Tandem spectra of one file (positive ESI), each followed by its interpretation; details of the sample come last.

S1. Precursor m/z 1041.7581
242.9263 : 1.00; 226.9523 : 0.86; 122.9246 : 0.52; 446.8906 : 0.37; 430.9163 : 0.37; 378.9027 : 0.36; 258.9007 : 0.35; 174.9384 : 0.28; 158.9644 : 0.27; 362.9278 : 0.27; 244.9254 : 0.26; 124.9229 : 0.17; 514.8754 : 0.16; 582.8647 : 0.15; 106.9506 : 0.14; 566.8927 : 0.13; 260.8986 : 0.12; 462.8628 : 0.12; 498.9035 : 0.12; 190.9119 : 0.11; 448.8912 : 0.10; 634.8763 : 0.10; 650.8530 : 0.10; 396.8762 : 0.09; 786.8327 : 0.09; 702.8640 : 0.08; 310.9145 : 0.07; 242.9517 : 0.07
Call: No confident match or formula. Elutes at 0.8 min.

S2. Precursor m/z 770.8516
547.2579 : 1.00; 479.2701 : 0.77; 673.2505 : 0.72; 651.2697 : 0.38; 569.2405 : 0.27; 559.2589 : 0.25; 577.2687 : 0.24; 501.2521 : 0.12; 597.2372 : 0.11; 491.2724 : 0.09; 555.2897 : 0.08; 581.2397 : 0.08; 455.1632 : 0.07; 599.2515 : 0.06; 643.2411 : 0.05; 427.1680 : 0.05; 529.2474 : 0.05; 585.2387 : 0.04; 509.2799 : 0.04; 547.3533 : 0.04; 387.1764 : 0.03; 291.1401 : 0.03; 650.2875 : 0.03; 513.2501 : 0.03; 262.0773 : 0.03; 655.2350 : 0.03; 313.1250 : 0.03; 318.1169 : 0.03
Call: Unassigned. Elutes at 0.8 min.

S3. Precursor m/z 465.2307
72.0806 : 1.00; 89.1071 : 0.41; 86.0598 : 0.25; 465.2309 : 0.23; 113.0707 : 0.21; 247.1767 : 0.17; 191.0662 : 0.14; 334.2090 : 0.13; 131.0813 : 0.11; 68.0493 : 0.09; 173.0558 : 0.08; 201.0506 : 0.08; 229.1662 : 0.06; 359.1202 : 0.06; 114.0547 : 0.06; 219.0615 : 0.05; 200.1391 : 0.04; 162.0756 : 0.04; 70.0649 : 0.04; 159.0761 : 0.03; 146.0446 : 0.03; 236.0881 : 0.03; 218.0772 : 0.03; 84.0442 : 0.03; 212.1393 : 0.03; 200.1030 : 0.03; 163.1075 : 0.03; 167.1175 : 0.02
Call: Likely formula C17H32N6O9 ([M+H]+, ion C17H33N6O9+). Class: Carboxylic acids and derivatives. Confidence 0.96. Elutes at 0.7 min.
Structure candidates for C17H32N6O9 [M+H]+, most likely first: NCCCCNC(=O)C(CCCN(O)C=O)NC(=O)C(CO)NC(=O)C(N)C(O)C(=O)O (in silico), p=0.17; other, p=0.83

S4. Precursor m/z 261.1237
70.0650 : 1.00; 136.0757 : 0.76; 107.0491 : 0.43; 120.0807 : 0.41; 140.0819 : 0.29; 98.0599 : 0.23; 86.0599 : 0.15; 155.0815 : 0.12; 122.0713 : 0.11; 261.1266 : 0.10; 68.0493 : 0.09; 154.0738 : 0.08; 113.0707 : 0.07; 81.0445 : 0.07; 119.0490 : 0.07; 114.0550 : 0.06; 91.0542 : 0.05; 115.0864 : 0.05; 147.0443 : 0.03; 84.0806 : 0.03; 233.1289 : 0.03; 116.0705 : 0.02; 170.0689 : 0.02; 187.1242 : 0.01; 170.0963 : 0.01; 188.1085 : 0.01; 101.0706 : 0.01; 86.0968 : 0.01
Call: Characteristic ions: 136.0757 tyrosine immonium, 70.0650 pyrrolinium (proline/pyrrolidine immonium). [M+H]+ of C14H16N2O3. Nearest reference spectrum cyclo(tyrosyl-prolyl), O=C1C(Cc2ccc(O)cc2)N=C(O)C2CCCN12; the fit is partial, so an isomer is as likely. Elutes at 0.7 min.

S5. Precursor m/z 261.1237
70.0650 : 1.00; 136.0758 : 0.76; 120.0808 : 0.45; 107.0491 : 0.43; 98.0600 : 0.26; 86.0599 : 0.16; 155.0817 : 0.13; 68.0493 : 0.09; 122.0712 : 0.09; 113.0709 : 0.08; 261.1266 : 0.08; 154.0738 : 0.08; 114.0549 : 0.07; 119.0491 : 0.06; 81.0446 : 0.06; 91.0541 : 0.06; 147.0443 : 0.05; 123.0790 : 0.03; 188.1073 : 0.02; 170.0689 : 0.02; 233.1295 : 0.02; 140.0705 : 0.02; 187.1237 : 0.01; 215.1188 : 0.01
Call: [M+H]+ of C14H16N2O3. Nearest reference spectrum cyclo(tyrosyl-prolyl), O=C1C(Cc2ccc(O)cc2)N=C(O)C2CCCN12; the fit is partial, so an isomer is as likely. Elutes at 0.9 min.

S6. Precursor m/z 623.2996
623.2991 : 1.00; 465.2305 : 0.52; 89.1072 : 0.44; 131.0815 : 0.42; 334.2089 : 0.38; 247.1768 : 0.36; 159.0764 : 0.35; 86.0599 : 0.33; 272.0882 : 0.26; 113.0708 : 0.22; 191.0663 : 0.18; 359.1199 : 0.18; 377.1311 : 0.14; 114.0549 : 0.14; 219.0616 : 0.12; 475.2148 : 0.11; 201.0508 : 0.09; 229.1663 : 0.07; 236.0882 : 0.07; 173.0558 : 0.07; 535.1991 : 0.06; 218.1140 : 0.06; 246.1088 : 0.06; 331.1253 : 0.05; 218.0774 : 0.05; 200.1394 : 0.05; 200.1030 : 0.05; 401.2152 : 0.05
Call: Assigned ions: 465.2305 C17H33N6O9+, 131.0815 C5H11N2O2+, 89.1072 C4H13N2+. Likely formula C23H42N8O12 ([M+H]+, ion C23H43N8O12+). Class: Carboxylic acids and derivatives. Confidence 0.99. Elutes at 1.0 min.
Structure candidates for C23H42N8O12 [M+H]+, most likely first: Malleobactin X, NCCCCNC(=O)C(CCCN(O)C=O)NC(=O)C(CO)NC(=O)C(NC(=O)C(N)CCCN(O)C=O)C(O)C(=O)O, p=0.18; Malleobactin B, NCCCCNC(=O)C(CCCN(O)C=O)NC(=O)C(CO)NC(=O)C(NC(=O)C(CCCNO)NC=O)C(O)C(=O)O, p=0.15; other, p=0.67

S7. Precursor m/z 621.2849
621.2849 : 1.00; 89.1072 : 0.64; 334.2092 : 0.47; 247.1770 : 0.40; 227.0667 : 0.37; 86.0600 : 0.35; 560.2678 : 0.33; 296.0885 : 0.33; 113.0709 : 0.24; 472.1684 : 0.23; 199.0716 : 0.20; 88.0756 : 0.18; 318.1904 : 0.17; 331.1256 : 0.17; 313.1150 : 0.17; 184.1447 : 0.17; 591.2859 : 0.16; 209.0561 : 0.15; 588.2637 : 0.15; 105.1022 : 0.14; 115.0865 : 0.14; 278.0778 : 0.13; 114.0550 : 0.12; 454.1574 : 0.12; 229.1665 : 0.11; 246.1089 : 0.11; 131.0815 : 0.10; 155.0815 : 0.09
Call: Likely formula C23H40N8O12 ([M+H]+, ion C23H41N8O12+). Confidence 0.95. Elutes at 0.8 min.

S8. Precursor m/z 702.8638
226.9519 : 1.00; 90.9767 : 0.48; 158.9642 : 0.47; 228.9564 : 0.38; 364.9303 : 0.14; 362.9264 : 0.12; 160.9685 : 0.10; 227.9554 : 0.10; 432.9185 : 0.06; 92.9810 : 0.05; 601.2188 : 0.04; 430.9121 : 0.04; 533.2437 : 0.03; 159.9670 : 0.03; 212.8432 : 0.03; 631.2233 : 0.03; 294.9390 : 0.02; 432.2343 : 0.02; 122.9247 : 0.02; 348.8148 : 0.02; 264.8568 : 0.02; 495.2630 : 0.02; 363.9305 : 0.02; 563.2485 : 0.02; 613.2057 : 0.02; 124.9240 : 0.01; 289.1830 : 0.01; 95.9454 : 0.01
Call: Unknown. Elutes at 0.8 min.

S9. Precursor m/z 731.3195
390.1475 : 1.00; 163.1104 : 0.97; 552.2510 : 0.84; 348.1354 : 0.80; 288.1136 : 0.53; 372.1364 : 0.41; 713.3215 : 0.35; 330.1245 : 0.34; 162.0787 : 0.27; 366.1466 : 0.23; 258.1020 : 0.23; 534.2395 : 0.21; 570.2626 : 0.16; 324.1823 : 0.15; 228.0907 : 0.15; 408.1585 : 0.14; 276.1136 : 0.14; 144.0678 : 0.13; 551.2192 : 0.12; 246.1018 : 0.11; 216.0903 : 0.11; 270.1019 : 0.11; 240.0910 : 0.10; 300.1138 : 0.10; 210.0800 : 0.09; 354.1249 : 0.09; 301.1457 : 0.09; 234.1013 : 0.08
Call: No confident match or formula. Elutes at 0.7 min.

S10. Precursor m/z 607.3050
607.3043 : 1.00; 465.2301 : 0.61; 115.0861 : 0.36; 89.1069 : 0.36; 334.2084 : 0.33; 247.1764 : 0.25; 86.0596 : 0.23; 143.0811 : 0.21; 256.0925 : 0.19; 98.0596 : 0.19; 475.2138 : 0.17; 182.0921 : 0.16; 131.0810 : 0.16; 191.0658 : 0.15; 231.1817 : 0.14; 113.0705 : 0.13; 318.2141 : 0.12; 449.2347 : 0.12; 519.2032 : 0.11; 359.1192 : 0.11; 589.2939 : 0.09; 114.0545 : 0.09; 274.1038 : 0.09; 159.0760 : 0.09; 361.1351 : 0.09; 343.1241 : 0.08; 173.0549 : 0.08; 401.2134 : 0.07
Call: Likely formula C23H42N8O11 ([M+H]+, ion C23H43N8O11+). Class: Carboxylic acids and derivatives. Confidence 0.99. Elutes at 0.8 min.
Structure candidates for C23H42N8O11 [M+H]+, most likely first: NCCCCNC(=O)C(CCCN(O)C=O)NC(=O)C(CO)NC(=O)C(NC(=O)C(CCCN)NC=O)C(O)C(=O)O (in silico), p=0.13; other, p=0.87

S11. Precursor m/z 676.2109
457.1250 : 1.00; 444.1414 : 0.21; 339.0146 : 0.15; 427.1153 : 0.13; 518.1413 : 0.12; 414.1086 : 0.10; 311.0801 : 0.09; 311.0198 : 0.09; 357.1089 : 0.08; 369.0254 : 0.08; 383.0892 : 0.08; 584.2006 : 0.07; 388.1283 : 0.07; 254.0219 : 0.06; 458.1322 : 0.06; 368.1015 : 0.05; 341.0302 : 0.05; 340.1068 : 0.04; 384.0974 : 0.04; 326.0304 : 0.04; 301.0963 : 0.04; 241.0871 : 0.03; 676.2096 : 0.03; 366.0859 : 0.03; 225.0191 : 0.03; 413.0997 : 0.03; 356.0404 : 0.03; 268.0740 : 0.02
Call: Not annotated. Elutes at 1.0 min.

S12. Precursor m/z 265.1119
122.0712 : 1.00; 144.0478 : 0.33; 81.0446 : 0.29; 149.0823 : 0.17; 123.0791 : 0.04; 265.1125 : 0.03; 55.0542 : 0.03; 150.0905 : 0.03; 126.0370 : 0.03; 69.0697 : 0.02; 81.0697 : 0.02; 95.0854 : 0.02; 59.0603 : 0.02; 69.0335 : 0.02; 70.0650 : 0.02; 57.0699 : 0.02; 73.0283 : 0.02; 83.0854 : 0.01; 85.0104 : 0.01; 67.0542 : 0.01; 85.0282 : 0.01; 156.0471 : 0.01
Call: The ion is C12H17N4OS+. Confidence 1.00. Elutes at 1.0 min.

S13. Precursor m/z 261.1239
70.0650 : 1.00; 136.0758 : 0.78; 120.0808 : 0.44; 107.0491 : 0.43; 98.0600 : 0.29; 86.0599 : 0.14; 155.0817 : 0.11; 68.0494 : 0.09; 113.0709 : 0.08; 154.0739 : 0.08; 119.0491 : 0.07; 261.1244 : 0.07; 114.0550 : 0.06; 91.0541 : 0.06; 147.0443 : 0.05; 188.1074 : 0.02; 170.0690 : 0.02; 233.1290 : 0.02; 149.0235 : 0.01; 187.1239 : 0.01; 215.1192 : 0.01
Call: Characteristic ions: 136.0758 tyrosine immonium, 70.0650 pyrrolinium (proline/pyrrolidine immonium). C14H16N2O3, seen as [M+H]+. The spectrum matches cyclo(tyrosyl-prolyl), O=C1C(Cc2ccc(O)cc2)N=C(O)C2CCCN12 (MSI level 2). Elutes at 0.6 min.

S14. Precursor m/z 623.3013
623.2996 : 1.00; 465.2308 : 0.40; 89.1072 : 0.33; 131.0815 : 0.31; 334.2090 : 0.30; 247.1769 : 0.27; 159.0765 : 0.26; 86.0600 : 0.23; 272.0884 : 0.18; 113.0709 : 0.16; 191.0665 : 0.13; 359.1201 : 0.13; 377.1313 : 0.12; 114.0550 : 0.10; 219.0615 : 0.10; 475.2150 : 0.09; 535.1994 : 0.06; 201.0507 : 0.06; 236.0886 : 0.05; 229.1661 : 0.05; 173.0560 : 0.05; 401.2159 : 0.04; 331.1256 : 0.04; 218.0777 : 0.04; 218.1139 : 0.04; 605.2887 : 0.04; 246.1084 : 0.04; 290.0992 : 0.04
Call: Fragment formulas: 465.2308 C17H33N6O9+, 334.2090 C13H28N5O5+, 131.0815 C5H11N2O2+, 89.1072 C4H13N2+. Likely formula C23H42N8O12 ([M+H]+, ion C23H43N8O12+). Confidence 0.99. Elutes at 0.8 min.
Structure candidates for C23H42N8O12 [M+H]+, most likely first: Malleobactin X, NCCCCNC(=O)C(CCCN(O)C=O)NC(=O)C(CO)NC(=O)C(NC(=O)C(N)CCCN(O)C=O)C(O)C(=O)O, p=0.18; Malleobactin B, NCCCCNC(=O)C(CCCN(O)C=O)NC(=O)C(CO)NC(=O)C(NC(=O)C(CCCNO)NC=O)C(O)C(=O)O, p=0.15; other, p=0.67

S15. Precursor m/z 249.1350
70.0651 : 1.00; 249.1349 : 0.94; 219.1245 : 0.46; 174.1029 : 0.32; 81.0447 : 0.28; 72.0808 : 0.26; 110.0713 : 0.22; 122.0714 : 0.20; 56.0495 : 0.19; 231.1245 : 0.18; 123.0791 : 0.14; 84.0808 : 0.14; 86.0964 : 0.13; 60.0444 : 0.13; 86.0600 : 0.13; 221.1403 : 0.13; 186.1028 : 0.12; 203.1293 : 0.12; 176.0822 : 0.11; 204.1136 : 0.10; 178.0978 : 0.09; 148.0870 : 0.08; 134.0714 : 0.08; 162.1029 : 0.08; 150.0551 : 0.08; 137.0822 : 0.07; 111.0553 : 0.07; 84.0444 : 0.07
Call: Fragments: 219.1245 C11H15N4O+, 174.1029 C10H12N3+, 70.0651 C4H8N+. Tentative composition C12H17N4O2+. Confidence 0.79. Elutes at 0.9 min.

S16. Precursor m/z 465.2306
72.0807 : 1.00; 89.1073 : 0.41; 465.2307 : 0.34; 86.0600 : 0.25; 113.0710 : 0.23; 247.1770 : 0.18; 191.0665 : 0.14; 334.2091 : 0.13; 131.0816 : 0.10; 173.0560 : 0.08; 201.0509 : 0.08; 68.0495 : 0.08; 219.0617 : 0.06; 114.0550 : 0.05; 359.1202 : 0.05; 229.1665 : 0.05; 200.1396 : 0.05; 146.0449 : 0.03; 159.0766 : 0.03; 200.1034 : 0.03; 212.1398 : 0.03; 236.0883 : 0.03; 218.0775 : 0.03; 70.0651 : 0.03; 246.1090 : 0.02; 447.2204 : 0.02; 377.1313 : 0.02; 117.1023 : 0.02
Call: Fragment formulas: 89.1073 C4H13N2+, 72.0807 C4H10N+. Likely formula C17H32N6O9 ([M+H]+, ion C17H33N6O9+). Class: Carboxylic acids and derivatives. Confidence 0.96. Elutes at 0.8 min.
Structure candidates for C17H32N6O9 [M+H]+, most likely first: NCCCCNC(=O)C(CCCN(O)C=O)NC(=O)C(CO)NC(=O)C(N)C(O)C(=O)O (in silico), p=0.17; other, p=0.83

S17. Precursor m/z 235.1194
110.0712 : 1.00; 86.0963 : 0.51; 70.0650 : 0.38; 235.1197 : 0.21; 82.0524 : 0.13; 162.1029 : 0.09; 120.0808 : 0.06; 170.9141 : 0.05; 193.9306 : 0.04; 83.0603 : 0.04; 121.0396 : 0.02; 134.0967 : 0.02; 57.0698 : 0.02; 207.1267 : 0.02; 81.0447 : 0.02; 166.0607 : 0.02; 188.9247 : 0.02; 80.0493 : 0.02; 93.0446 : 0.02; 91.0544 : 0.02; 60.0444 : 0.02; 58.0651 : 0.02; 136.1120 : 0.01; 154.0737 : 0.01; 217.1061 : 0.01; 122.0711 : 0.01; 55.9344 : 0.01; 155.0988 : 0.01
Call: C11H14N4O2, seen as [M+H]+; assigned to Cyclo(his-pro), O=C1C(Cc2cnc[nH]2)N=C(O)C2CCCN12. Confidence 0.96. Elutes at 0.6 min.
Structure candidates for C11H14N4O2 [M+H]+, most likely first: Cyclo(his-pro), O=C1C(Cc2cnc[nH]2)N=C(O)C2CCCN12, p=0.96; other, p=0.04

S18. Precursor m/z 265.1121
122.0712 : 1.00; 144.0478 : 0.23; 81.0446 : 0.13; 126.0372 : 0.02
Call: Peaks explained: 144.0478 C6H10NOS+, 122.0712 C6H8N3+, 81.0446 C4H5N2+. The ion is C12H17N4OS+. Confidence 1.00. Elutes at 0.7 min.

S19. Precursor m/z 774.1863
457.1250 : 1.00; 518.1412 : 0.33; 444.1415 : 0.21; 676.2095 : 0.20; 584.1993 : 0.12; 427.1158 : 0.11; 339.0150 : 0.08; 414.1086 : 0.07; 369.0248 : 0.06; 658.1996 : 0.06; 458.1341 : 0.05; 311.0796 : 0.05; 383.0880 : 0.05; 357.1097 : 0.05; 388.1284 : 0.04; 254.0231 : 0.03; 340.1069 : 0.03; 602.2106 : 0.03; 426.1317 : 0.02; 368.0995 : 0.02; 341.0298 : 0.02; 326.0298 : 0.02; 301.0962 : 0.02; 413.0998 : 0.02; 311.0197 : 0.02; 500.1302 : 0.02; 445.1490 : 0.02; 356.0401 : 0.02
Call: Unassigned. Elutes at 1.0 min.

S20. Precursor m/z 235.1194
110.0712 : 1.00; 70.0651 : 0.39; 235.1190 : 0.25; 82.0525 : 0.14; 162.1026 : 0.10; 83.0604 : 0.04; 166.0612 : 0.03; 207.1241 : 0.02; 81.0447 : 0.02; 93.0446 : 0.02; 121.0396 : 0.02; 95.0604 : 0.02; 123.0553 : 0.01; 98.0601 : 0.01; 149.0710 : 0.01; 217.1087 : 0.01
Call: Fragments: 207.1241 C10H15N4O+, 166.0612 C7H8N3O2+, 162.1026 C9H12N3+, 110.0712 C5H8N3+, 83.0604 C4H7N2+, 70.0651 C4H8N+. Neutral formula C11H14N4O2 ([M+H]+); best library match Cyclo(his-pro), SMILES O=C1NC(Cc2cnc[nH]2)C(=O)N2CCCC12. Elutes at 0.9 min.

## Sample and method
Source: Burkholderia
Mass spectrometer: Orbitrap ID-X
Study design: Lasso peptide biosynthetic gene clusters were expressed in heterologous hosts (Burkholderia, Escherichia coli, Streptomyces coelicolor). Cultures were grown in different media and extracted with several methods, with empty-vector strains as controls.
Extract: XAD resin
Method: Orbitrap ID-X LC-MS/MS
Medium: M9
Title: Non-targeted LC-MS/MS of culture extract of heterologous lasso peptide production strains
